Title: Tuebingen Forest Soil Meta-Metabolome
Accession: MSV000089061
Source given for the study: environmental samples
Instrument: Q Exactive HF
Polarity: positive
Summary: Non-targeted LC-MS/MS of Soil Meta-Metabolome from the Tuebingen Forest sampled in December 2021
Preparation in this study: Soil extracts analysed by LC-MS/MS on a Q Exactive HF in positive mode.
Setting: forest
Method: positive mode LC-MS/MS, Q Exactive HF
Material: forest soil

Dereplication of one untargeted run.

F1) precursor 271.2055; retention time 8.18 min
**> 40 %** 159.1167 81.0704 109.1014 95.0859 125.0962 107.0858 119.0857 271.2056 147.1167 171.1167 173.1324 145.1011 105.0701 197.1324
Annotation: The ion is C19H27O+. Estimated probability 1.00.
Peaks: m/z 81.0704 C6H9+; m/z 95.0859 C7H11+; m/z 105.0701 C8H9+; m/z 107.0858 C8H11+; m/z 109.1014 C8H13+; m/z 119.0857 C9H11+; m/z 125.0962 C8H13O+; m/z 171.1167 C13H15+; m/z 197.1324 C15H17+ loss of C4H10O; m/z 271.2056 precursor

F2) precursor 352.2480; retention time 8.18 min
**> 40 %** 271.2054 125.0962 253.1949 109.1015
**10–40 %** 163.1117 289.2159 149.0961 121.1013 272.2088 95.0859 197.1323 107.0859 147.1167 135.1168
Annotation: The ion is C20H34NO4+. Estimated probability 1.00.
Peaks: m/z 95.0859 C7H11+; m/z 107.0859 C8H11+; m/z 109.1015 C8H13+; m/z 125.0962 C8H13O+; m/z 163.1117 C11H15O+; m/z 253.1949 C19H25+ loss of CH9NO4; m/z 271.2054 C19H27O+ loss of CH7NO3; m/z 289.2159 C19H29O2+ loss of CH5NO2

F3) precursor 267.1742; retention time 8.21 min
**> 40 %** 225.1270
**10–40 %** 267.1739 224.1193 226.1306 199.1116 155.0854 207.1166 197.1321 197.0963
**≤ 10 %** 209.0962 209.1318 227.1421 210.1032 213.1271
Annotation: The ion is C19H23O+. Estimated probability 1.00.
Peaks: m/z 155.0854 C12H11+; m/z 197.0963 C14H13O+ loss of C5H10; m/z 197.1321 C15H17+ loss of C4H6O; m/z 199.1116 C14H15O+ loss of C5H8; m/z 207.1166 C16H15+ loss of C3H8O; m/z 209.0962 C15H13O+ loss of C4H10; m/z 213.1271 C15H17O+ loss of C4H6; m/z 224.1193 C16H16O+•; m/z 225.1270 C16H17O+ loss of C3H6; m/z 267.1739 precursor

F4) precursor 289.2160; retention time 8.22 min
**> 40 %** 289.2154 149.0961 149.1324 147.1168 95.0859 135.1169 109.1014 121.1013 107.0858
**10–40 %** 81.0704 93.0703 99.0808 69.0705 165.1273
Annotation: The ion is C19H29O2+. Estimated probability 0.99. Possibly an in-source product of F2.
Peaks: m/z 69.0705 C5H9+; m/z 81.0704 C6H9+; m/z 93.0703 C7H9+; m/z 95.0859 C7H11+; m/z 99.0808 C6H11O+; m/z 107.0858 C8H11+; m/z 109.1014 C8H13+; m/z 149.1324 C11H17+; m/z 165.1273 C11H17O+; m/z 289.2154 precursor

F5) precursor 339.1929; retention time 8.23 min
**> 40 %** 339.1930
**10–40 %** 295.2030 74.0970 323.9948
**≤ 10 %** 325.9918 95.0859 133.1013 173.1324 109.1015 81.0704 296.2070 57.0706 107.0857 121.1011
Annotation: C20H28NaO3+; most likely C20H28O3 as [M+Na]+. No structure assigned. Estimated probability 0.94.
Peaks: m/z 57.0706 C4H9+; m/z 81.0704 C6H9+; m/z 95.0859 C7H11+; m/z 107.0857 C8H11+; m/z 109.1015 C8H13+; m/z 295.2030 C19H28NaO+ loss of CO2; m/z 339.1930 precursor

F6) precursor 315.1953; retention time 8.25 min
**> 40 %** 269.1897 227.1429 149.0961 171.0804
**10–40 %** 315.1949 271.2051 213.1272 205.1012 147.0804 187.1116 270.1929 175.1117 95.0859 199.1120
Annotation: The ion is C20H27O3+. Estimated probability 1.00.
Peaks: m/z 95.0859 C7H11+; m/z 147.0804 C10H11O+; m/z 171.0804 C12H11O+; m/z 175.1117 C12H15O+; m/z 187.1116 C13H15O+; m/z 199.1120 C14H15O+; m/z 213.1272 C15H17O+; m/z 227.1429 C16H19O+ loss of C4H8O2; m/z 269.1897 C19H25O+ loss of CH2O2; m/z 271.2051 C19H27O+ loss of CO2; m/z 315.1949 precursor

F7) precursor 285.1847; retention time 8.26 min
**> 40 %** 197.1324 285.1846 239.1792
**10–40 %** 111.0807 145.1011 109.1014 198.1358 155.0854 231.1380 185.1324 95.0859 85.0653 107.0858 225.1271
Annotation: The ion is C19H25O2+. Estimated probability 1.00.
Peaks: m/z 85.0653 C5H9O+; m/z 95.0859 C7H11+; m/z 107.0858 C8H11+; m/z 109.1014 C8H13+; m/z 111.0807 C7H11O+; m/z 155.0854 C12H11+; m/z 185.1324 C14H17+; m/z 197.1324 C15H17+ loss of C4H8O2; m/z 225.1271 C16H17O+ loss of C3H8O; m/z 231.1380 C15H19O2+ loss of C4H6; m/z 239.1792 C18H23+ loss of CH2O2; m/z 285.1846 precursor

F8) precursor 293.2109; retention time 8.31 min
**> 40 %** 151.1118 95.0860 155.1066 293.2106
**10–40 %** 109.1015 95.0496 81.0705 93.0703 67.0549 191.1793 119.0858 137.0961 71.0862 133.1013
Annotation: The ion is C18H29O3+. Estimated probability 1.00.
Peaks: m/z 67.0549 C5H7+; m/z 71.0862 C5H11+; m/z 81.0705 C6H9+; m/z 93.0703 C7H9+; m/z 95.0496 C6H7O+; m/z 95.0860 C7H11+; m/z 109.1015 C8H13+; m/z 119.0858 C9H11+; m/z 137.0961 C9H13O+; m/z 151.1118 C10H15O+; m/z 155.1066 C9H15O2+; m/z 191.1793 C14H23+; m/z 293.2106 precursor
